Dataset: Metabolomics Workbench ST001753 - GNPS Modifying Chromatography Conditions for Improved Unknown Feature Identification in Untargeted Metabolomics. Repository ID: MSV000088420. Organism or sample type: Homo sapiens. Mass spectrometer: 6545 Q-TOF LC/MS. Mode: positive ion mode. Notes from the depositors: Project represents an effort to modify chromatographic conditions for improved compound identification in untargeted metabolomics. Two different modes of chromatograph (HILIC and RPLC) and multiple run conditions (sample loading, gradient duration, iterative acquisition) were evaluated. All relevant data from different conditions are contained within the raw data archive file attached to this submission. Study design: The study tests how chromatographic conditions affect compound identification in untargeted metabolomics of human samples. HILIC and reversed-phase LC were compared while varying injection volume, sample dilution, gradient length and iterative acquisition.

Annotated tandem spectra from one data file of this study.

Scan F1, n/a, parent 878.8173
    46.0653: 3
    57.0699: 5 C4H9+
    71.0851: 4
    95.0838: 10
    132.9640: 3
    239.2315: 4
    451.3581: 8
    538.8807: 4
    551.4988: 5
    577.5180: 100 C37H69O4+
    578.5204: 10
    579.5316: 89 C37H71O4+
    580.5382: 20
    592.8813: 3
    605.5491: 92 C39H73O4+
    606.5593: 7
    810.5881: 4
    878.8122: 43 C55H108NO6+ precursor
Lipid: TG 52:1 (C55H104O6, [M+NH4]+).

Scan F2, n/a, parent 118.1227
    44.0498: 100 C2H6N+ (C4H10O lost)
    45.0341: 44 C2H5O+ (C4H11N lost)
    46.0656: 11 C2H8N+ (C4H8O lost)
    55.9346: 3
    58.0654: 23 C3H8N+ (C3H8O lost)
    59.0729: 16
    68.9415: 2
    70.0632: 4
    72.0807: 96 C4H10N+ (C2H6O lost)
    72.9369: 4
    74.0965: 18 C4H12N+ (C2H4O lost)
    76.9317: 2
    85.0872: 3
    88.0758: 2
    89.9351: 3
    90.0911: 5
    100.1115: 43 C6H14N+ (H2O lost)
    118.1225: 29 C6H16NO+ precursor
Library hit: N,N-Diethylethanolamine; C6H15NO; [M+H]+; CCN(CC)CCO. Class: Organic nitrogen compounds > Organonitrogen compounds.

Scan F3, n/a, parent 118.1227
    42.0345: 5
    43.0184: 4
    44.0500: 100 C2H6N+ (C4H10O lost)
    45.0339: 38 C2H5O+ (C4H11N lost)
    46.0649: 5 C2H8N+ (C4H8O lost)
    46.9856: 2
    53.9390: 1
    55.9349: 3
    56.0485: 1 C3H6N+ (C3H10O lost)
    58.0653: 23 C3H8N+ (C3H8O lost)
    59.0733: 24
    67.9342: 3
    70.0639: 4
    72.0811: 69 C4H10N+ (C2H6O lost)
    74.0971: 28 C4H12N+ (C2H4O lost)
    98.0958: 1
    100.1117: 61 C6H14N+ (H2O lost)
    118.1229: 31 C6H16NO+ precursor
Neutral formula C6H15NO ([M+H]+); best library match N,N-Diethylethanolamine, SMILES CCN(CC)CCO. Compound class: Organic nitrogen compounds > Organonitrogen compounds.

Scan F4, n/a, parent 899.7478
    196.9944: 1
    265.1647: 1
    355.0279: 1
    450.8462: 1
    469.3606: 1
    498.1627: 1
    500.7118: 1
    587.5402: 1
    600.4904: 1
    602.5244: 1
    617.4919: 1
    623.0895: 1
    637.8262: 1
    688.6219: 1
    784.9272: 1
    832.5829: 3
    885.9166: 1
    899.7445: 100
Not annotated.

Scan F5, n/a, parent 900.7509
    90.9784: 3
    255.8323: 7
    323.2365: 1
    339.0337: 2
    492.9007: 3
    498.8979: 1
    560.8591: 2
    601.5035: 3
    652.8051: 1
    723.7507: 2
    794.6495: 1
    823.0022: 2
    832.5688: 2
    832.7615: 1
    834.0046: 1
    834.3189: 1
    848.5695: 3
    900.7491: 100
Not annotated.

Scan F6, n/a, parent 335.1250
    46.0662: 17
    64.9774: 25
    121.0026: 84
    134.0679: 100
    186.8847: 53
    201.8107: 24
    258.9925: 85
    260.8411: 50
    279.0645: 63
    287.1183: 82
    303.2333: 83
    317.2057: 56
No confident match or formula.

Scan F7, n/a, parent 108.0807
    41.0389: 11 C3H5+ (C4H5N lost)
    42.0342: 6 C2H4N+ (C5H6 lost)
    53.0387: 4
    65.0390: 14 C5H5+ (C2H5N lost)
    67.0541: 28 C5H7+ (C2H3N lost)
    80.0506: 7
    81.0567: 2
    81.0698: 1
    91.0418: 2
    92.0481: 7
    93.0567: 5 C6H7N+•
    106.0744: 2
    108.0809: 100
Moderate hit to 2,6-Dimethylpyridine, Cc1cccc(C)n1; C7H9N as [M+H]+. The formula is firmer than the structure. (Organoheterocyclic compounds / Pyridines and derivatives)

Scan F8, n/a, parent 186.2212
    41.0394: 22 C3H5+
    57.0703: 32 C4H9+
    58.0663: 2
    72.0790: 2
    74.0962: 16 C4H12N+
    75.0093: 1
    82.0669: 1
    83.0847: 2
    86.0944: 1
    113.0707: 1
    119.0823: 2
    126.8748: 1
    128.1418: 5
    130.1583: 51 C8H20N+ (C4H8 lost)
    140.1123: 1
    154.8951: 1
    186.2213: 100 C12H28N+ precursor
The ion is C12H28N+. Class: Organonitrogen compounds.

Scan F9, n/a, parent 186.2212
    41.0385: 26 C3H5+
    44.0189: 3
    51.9398: 2
    57.0029: 1
    57.0701: 31 C4H9+
    74.0957: 15 C4H12N+
    86.0948: 3
    128.1398: 3
    130.1243: 1
    130.1585: 58 C8H20N+ (C4H8 lost)
    141.8736: 1
    186.2206: 100 C12H28N+ precursor
The ion is C12H28N+. Class: Organonitrogen compounds.

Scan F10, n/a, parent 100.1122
    41.0389: 9 C3H5+ (C3H9N lost)
    43.0538: 8 C3H7+ (C3H7N lost)
    44.0499: 100 C2H6N+ (C4H8 lost)
    55.0539: 33 C4H7+ (C2H7N lost)
    55.9340: 9
    58.0291: 66
    67.0402: 10
    68.0498: 5
    69.0340: 10
    70.0651: 6 C4H8N+ (C2H6 lost)
    70.9404: 5
    71.9295: 36
    71.9505: 8
    72.0802: 30 C4H10N+ (C2H4 lost)
    72.9363: 32
    83.0820: 3
    98.0562: 3
    100.1116: 51 C6H14N+ precursor
C6H14N+; most likely C6H13N as [M+H]+. No structure assigned.
Chance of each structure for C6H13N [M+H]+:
  0.13 CC1CCCCN1
  0.06 Cyclohexylamine, NC1CCCCC1
  0.03 2,5-dimethylpyrrolidine, CC1CCC(C)N1
  0.78 none of these

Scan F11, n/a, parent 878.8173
    57.0692: 7 C4H9+
    71.0867: 4
    83.0858: 4 C6H11+
    97.1004: 10 C7H13+
    125.0922: 4
    165.1633: 4
    167.1432: 3
    430.9082: 3
    451.3528: 16
    577.5200: 100 C37H69O4+
    578.5237: 8
    579.5356: 82 C37H71O4+
    580.5323: 17
    605.5491: 98 C39H73O4+
    606.5478: 23
    606.7085: 3
    810.5818: 4
    878.8159: 71 C55H108NO6+ precursor
[M+NH4]+ of TG 52:1, C55H104O6 (rule-based lipid annotation).

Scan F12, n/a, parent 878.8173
    124.1166: 3
    284.3003: 5
    285.2747: 4
    444.3047: 4
    451.3536: 20
    577.5190: 100 C37H69O4+
    578.5212: 25
    579.5325: 80 C37H71O4+
    580.5374: 23
    605.3864: 3
    605.5507: 97 C39H73O4+
    606.5552: 11
    658.7324: 4
    744.4414: 3
    782.4673: 4
    810.5903: 6
    832.7689: 4
    878.8163: 58 C55H108NO6+ precursor
Level 3: TG 52:1 | C55H104O6 | [M+NH4]+. Only the total of carbons and double bonds is known.

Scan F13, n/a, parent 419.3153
    43.0542: 12 C3H7+
    57.0702: 48 C4H9+
    71.0852: 100 C5H11+
    72.0869: 8
    74.0965: 8
    85.1015: 31 C6H13+
    88.9781: 3
    90.9763: 9
    149.0224: 68 C8H5O3+
    152.9465: 6
    165.0908: 5
    262.1066: 5
    282.9025: 4
    311.8091: 8
    312.8052: 7
    343.0415: 5
    355.0670: 7
    403.3221: 4
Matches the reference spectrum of Bis(3,5,5-trimethylhexyl) phthalate. Formula C26H42O4, ion [M+H]+, structure CC(CCOC(=O)c1ccccc1C(=O)OCCC(C)CC(C)(C)C)CC(C)(C)C. Stereochemistry is not determined.

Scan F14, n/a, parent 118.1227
    42.0344: 3
    43.0177: 2
    44.0502: 100 C2H6N+ (C4H10O lost)
    45.0340: 33 C2H5O+ (C4H11N lost)
    46.0650: 9 C2H8N+ (C4H8O lost)
    58.0654: 26 C3H8N+ (C3H8O lost)
    59.0733: 15
    60.9393: 1
    67.9350: 2
    71.9294: 3
    72.0810: 71 C4H10N+ (C2H6O lost)
    74.0966: 19 C4H12N+ (C2H4O lost)
    85.0884: 2
    85.9372: 5
    88.0767: 3
    91.0529: 2
    100.1119: 48 C6H14N+ (H2O lost)
    118.1225: 34 C6H16NO+ precursor
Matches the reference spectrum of N,N-Diethylethanolamine. Formula C6H15NO, ion [M+H]+, structure N(CC)(CC)CCO. Stereochemistry is not determined. Compound class: Organic nitrogen compounds > Organonitrogen compounds.

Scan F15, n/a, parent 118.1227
    44.0499: 100 C2H6N+ (C4H10O lost)
    45.0340: 48 C2H5O+ (C4H11N lost)
    46.0655: 15 C2H8N+ (C4H8O lost)
    57.9329: 1
    58.0653: 35 C3H8N+ (C3H8O lost)
    59.0727: 10
    67.9352: 2
    68.9412: 2
    72.0811: 83 C4H10N+ (C2H6O lost)
    72.9364: 8
    74.0966: 28 C4H12N+ (C2H4O lost)
    85.9382: 3
    86.0967: 3
    91.0517: 3
    91.0939: 1
    98.0958: 1
    100.1122: 67 C6H14N+ (H2O lost)
    118.1224: 28 C6H16NO+ precursor
N,N-Diethylethanolamine, C6H15NO, [M+H]+, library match (level 2). SMILES CCN(CC)CCO. Compound class: Organic nitrogen compounds / Organonitrogen compounds.

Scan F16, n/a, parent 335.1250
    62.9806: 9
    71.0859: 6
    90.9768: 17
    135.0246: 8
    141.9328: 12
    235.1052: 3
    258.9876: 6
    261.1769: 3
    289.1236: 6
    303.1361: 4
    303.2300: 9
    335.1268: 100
Not annotated.

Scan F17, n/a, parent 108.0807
    41.0389: 13 C3H5+ (C4H5N lost)
    42.0339: 9 C2H4N+ (C5H6 lost)
    51.0227: 1
    54.0343: 2
    65.0387: 12 C5H5+ (C2H5N lost)
    66.0394: 1
    67.0536: 18 C5H7+ (C2H3N lost)
    77.0374: 1
    80.0493: 5 C5H6N+ (C2H4 lost)
    81.0583: 2
    91.0532: 3
    92.0481: 16
    93.0560: 7
    94.8881: 1
    108.0805: 100 C7H10N+ precursor
Putatively 2,6-Dimethylpyridine (C7H9N, [M+H]+): Cc1cccc(C)n1. Belongs to Pyridines and derivatives.

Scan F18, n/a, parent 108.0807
    41.0388: 10 C3H5+ (C4H5N lost)
    42.0345: 2 C2H4N+ (C5H6 lost)
    44.0499: 3
    65.0379: 13 C5H5+ (C2H5N lost)
    67.0539: 11 C5H7+ (C2H3N lost)
    80.0501: 5 C5H6N+ (C2H4 lost)
    81.0561: 2
    91.0532: 3
    92.0490: 17 C6H6N+ (CH4 lost)
    93.0556: 5
    108.0803: 100 C7H10N+ precursor
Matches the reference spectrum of 2,6-Dimethylpyridine. Formula C7H9N, ion [M+H]+, structure Cc1cccc(C)n1. Belongs to Organoheterocyclic compounds > Pyridines and derivatives.

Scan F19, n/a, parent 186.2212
    41.0391: 11 C3H5+
    57.0700: 28 C4H9+
    72.0807: 2 C4H10N+
    74.0962: 22 C4H12N+
    86.0946: 1
    113.9635: 2
    128.1420: 2
    129.8295: 1
    130.1585: 42 C8H20N+ (C4H8 lost)
    154.9103: 1
    186.2208: 100 C12H28N+ precursor
The ion is C12H28N+. Class: Organonitrogen compounds.

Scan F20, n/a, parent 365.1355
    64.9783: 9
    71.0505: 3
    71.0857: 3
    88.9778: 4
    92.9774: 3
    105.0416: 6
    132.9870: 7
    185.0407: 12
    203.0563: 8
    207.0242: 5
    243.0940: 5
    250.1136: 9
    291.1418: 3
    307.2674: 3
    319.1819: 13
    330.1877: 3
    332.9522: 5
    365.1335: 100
Unknown.

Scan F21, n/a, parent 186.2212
    41.0389: 21 C3H5+
    57.0707: 26 C4H9+
    68.9418: 3
    72.0816: 1
    74.0964: 22 C4H12N+
    86.0968: 4 C5H12N+
    96.9394: 4
    100.9565: 2
    110.0953: 1
    110.9021: 3
    128.1441: 1
    130.1584: 59 C8H20N+ (C4H8 lost)
    186.2208: 100 C12H28N+ precursor
The ion is C12H28N+. Class: Organonitrogen compounds.

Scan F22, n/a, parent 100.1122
    41.0386: 7 C3H5+ (C3H9N lost)
    42.0342: 10 C2H4N+ (C4H10 lost)
    43.0541: 3
    44.0500: 100 C2H6N+ (C4H8 lost)
    45.0335: 8
    55.0541: 41 C4H7+ (C2H7N lost)
    55.9342: 4
    58.0286: 59
    69.0338: 12
    71.0715: 4
    71.9304: 29
    71.9518: 12
    72.0805: 16 C4H10N+ (C2H4 lost)
    72.9371: 4
    82.0648: 4
    83.0852: 22 C6H11+ (NH3 lost)
    98.0597: 14
    100.1107: 31 C6H14N+ precursor
C6H14N+; most likely C6H13N as [M+H]+. No structure assigned.
Chance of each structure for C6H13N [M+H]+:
  0.13 CC1CCCCN1
  0.06 Cyclohexylamine, NC1CCCCC1
  0.03 2,5-dimethylpyrrolidine, CC1CCC(C)N1
  0.78 none of these

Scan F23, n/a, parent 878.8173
    57.0689: 3
    86.0962: 11 C5H12N+
    125.1321: 3
    158.9622: 12
    226.9478: 9
    365.1322: 5
    451.3548: 11 C31H47O2+
    480.8419: 3
    577.5175: 100 C37H69O4+
    578.5203: 12
    579.5345: 48 C37H71O4+
    580.2666: 3
    580.5369: 17
    605.5450: 74
    606.5501: 26
    810.5842: 8
    829.7615: 3
    878.8157: 47 C55H108NO6+ precursor
Level 4: C55H108NO6+.

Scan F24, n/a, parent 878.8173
    90.9753: 12
    226.9539: 8
    313.2784: 4
    332.3766: 6
    339.2848: 6
    429.0841: 9
    451.3509: 18
    577.5172: 73 C37H69O4+
    578.5247: 14
    579.5336: 100 C37H71O4+
    580.5355: 27
    580.7228: 5
    605.5488: 56 C39H73O4+
    606.5489: 12
    608.5712: 10
    809.4927: 6
    810.5834: 10
    878.8129: 54 C55H108NO6+ precursor
triacylglycerol; TG 52:1; C55H104O6; [M+NH4]+.

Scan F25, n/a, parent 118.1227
    44.0500: 100 C2H6N+ (C4H10O lost)
    45.0338: 37 C2H5O+ (C4H11N lost)
    46.0659: 5 C2H8N+ (C4H8O lost)
    56.0492: 2 C3H6N+ (C3H10O lost)
    58.0650: 32 C3H8N+ (C3H8O lost)
    59.0727: 10
    59.9299: 1
    60.0457: 3
    60.9311: 2
    67.9347: 2
    72.0810: 71 C4H10N+ (C2H6O lost)
    72.9371: 6
    74.0964: 18 C4H12N+ (C2H4O lost)
    75.9264: 1
    88.0735: 3
    90.0907: 3
    100.1119: 42 C6H14N+ (H2O lost)
    118.1223: 18 C6H16NO+ precursor
Level 2: N,N-Diethylethanolamine | C6H15NO | [M+H]+ | CCN(CC)CCO. Belongs to Organic nitrogen compounds > Organonitrogen compounds.

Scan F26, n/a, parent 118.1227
    43.0413: 3
    44.0497: 100 C2H6N+ (C4H10O lost)
    45.0338: 44 C2H5O+ (C4H11N lost)
    46.0648: 3 C2H8N+ (C4H8O lost)
    55.9339: 2
    57.0559: 3
    58.0650: 22 C3H8N+ (C3H8O lost)
    59.0726: 25
    68.9347: 4
    70.0635: 2
    72.0807: 84 C4H10N+ (C2H6O lost)
    72.9359: 5
    74.0960: 21 C4H12N+ (C2H4O lost)
    75.9217: 1
    76.9325: 1
    91.0528: 1
    100.1117: 60 C6H14N+ (H2O lost)
    118.1216: 18 C6H16NO+ precursor
C6H15NO, seen as [M+H]+. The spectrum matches N,N-Diethylethanolamine, CCN(CC)CCO (MSI level 2). Compound class: Organonitrogen compounds.

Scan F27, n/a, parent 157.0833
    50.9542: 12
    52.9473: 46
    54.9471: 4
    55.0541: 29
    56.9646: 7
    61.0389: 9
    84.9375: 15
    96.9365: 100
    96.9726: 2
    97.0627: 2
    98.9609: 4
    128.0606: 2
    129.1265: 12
No annotation.

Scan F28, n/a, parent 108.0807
    41.0389: 2 C3H5+ (C4H5N lost)
    42.0342: 6 C2H4N+ (C5H6 lost)
    55.9348: 3
    65.0389: 12 C5H5+ (C2H5N lost)
    67.0417: 2
    67.0533: 18 C5H7+ (C2H3N lost)
    78.0033: 4
    80.0500: 4 C5H6N+ (C2H4 lost)
    81.0577: 5
    91.0540: 6 C7H7+ (NH3 lost)
    92.0489: 10 C6H6N+ (CH4 lost)
    93.0572: 10 C6H7N+•
    106.0651: 3
    108.0801: 100 C7H10N+ precursor
The ion is C7H10N+. Class: Pyridines and derivatives.

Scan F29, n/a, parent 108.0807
    41.0390: 15 C3H5+ (C4H5N lost)
    42.0336: 4 C2H4N+ (C5H6 lost)
    53.0387: 1
    55.9337: 2
    65.0377: 9 C5H5+ (C2H5N lost)
    67.0540: 23 C5H7+ (C2H3N lost)
    79.0525: 2
    80.0483: 3
    81.0564: 1
    92.0514: 10
    93.0569: 8 C6H7N+•
    106.0616: 1
    108.0798: 100 C7H10N+ precursor
[M+H]+, C7H9N, Cc1cccc(C)n1, 2,6-Dimethylpyridine [level 2]. Compound class: Organoheterocyclic compounds / Pyridines and derivatives.
